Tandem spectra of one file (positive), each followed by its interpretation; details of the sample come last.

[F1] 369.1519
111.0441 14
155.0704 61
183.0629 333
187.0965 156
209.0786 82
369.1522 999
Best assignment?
Ion C16H26NaO8+, likely [M+Na]+ of C16H26O8; structure open. Eluted at 8.6 min.
Candidates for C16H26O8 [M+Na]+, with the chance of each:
COC(=O)CCCCC(=O)OCCOC(=O)CCCCC(=O)OC (in silico): 14%
COC(=O)CCCCC(=O)COCOC(=O)CCCCC(=O)OC: 6%
something else: 80%
Peaks:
111.0441 C6H7O2+
155.0704 C8H11O3+
183.0629 C7H12NaO4+
187.0965 C9H15O4+
209.0786 C9H14NaO4+
369.1522 precursor

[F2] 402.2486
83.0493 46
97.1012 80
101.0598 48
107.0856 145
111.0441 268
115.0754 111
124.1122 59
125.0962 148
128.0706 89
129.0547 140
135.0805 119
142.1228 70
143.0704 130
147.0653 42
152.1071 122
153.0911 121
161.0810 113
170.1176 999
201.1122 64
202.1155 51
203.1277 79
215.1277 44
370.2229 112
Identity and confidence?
Ion C20H36NO7+, likely [M+H]+ of C20H35NO7; structure open. Eluted at 8.7 min.
Peaks:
83.0493 C5H7O+
97.1012 C7H13+
101.0598 C5H9O2+
107.0856 C8H11+
111.0441 C6H7O2+
115.0754 C6H11O2+
124.1122 C8H14N+
125.0962 C8H13O+
128.0706 C6H10NO2+
135.0805 C9H11O+
142.1228 C8H16NO+
143.0704 C7H11O3+
152.1071 C9H14NO+
153.0911 C9H13O2+
161.0810 C7H13O4+
170.1176 C9H16NO2+
201.1122 C10H17O4+
203.1277 C10H19O4+
215.1277 C11H19O4+
370.2229 C19H32NO6+ (loss of CH4O)

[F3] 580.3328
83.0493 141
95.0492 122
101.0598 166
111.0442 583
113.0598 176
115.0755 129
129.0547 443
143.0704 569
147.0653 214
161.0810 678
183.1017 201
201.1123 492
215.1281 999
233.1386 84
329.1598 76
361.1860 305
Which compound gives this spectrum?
Ion C27H50NO12+, likely [M+NH4]+ of C27H46O12; structure open. Eluted at 8.7 min.
Peaks:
83.0493 C5H7O+
95.0492 C6H7O+
101.0598 C5H9O2+
111.0442 C6H7O2+
113.0598 C6H9O2+
115.0755 C6H11O2+
143.0704 C7H11O3+
161.0810 C7H13O4+
183.1017 C10H15O3+
201.1123 C10H17O4+
215.1281 C11H19O4+
233.1386 C11H21O5+
329.1598 C16H25O7+
361.1860 C17H29O8+

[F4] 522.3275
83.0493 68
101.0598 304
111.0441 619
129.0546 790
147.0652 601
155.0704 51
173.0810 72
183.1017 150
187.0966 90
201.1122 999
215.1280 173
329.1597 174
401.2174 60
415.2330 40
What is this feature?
Ion C25H48NO10+, likely [M+NH4]+ of C25H44O10; structure open. Eluted at 8.7 min.
Peaks:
83.0493 C5H7O+
101.0598 C5H9O2+
111.0441 C6H7O2+
155.0704 C8H11O3+
173.0810 C8H13O4+
183.1017 C10H15O3+
187.0966 C9H15O4+
201.1122 C10H17O4+
215.1280 C11H19O4+

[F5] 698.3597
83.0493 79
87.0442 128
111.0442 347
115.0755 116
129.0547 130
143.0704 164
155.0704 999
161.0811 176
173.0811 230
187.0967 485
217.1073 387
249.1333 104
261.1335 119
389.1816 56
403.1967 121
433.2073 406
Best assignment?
Ion C31H56NO16+, likely [M+NH4]+ of C31H52O16; structure open. Likely class: Carboxylic acids and derivatives. Eluted at 8.7 min.
Peaks:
83.0493 C5H7O+
87.0442 C4H7O2+
111.0442 C6H7O2+
115.0755 C6H11O2+
143.0704 C7H11O3+
155.0704 C8H11O3+
161.0811 C7H13O4+
173.0811 C8H13O4+
187.0967 C9H15O4+
217.1073 C10H17O5+
249.1333 C11H21O6+
261.1335 C12H21O6+
389.1816 C18H29O9+
403.1967 C19H31O9+
433.2073 C20H33O10+

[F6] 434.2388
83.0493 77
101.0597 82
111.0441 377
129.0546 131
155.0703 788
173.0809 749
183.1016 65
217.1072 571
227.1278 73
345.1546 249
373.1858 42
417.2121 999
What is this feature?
Ion C20H36NO9+, likely [M+NH4]+ of C20H32O9; structure open. Eluted at 8.8 min.
Candidates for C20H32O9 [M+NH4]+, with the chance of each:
O=C1CCCCC(=O)OCCOCCOC(=O)CCCCC(=O)OCCCCO1 (in silico): 15%
something else: 85%
Peaks:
83.0493 C5H7O+
101.0597 C5H9O2+
111.0441 C6H7O2+
155.0703 C8H11O3+
173.0809 C8H13O4+
183.1016 C10H15O3+
217.1072 C10H17O5+
227.1278 C12H19O4+
345.1546 C16H25O8+ (loss of C4H11NO)
373.1858 C18H29O8+ (loss of C2H7NO)
417.2121 C20H33O9+ (loss of NH3)

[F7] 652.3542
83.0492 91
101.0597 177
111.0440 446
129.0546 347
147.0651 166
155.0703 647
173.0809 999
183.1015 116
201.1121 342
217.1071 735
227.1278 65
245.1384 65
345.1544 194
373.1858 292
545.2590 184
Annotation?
Ion C30H54NO14+, likely [M+NH4]+ of C30H50O14; structure open. Likely class: Carboxylic acids and derivatives. Eluted at 8.8 min.
Peaks:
83.0492 C5H7O+
101.0597 C5H9O2+
111.0440 C6H7O2+
155.0703 C8H11O3+
173.0809 C8H13O4+
183.1015 C10H15O3+
201.1121 C10H17O4+
217.1071 C10H17O5+
227.1278 C12H19O4+
245.1384 C12H21O5+
345.1544 C16H25O8+
373.1858 C18H29O8+

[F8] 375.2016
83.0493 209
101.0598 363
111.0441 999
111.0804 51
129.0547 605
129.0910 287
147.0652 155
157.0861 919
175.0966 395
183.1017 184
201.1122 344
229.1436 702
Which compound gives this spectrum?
Composition C18H31O8+; not identified further. Eluted at 8.8 min.
Peaks:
83.0493 C5H7O+
101.0598 C5H9O2+
111.0441 C6H7O2+
111.0804 C7H11O+
129.0910 C7H13O2+
157.0861 C8H13O3+
175.0966 C8H15O4+
183.1017 C10H15O3+
201.1122 C10H17O4+
229.1436 C12H21O4+

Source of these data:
Source given for the study: environmental samples
Acquired on: Q Exactive
Study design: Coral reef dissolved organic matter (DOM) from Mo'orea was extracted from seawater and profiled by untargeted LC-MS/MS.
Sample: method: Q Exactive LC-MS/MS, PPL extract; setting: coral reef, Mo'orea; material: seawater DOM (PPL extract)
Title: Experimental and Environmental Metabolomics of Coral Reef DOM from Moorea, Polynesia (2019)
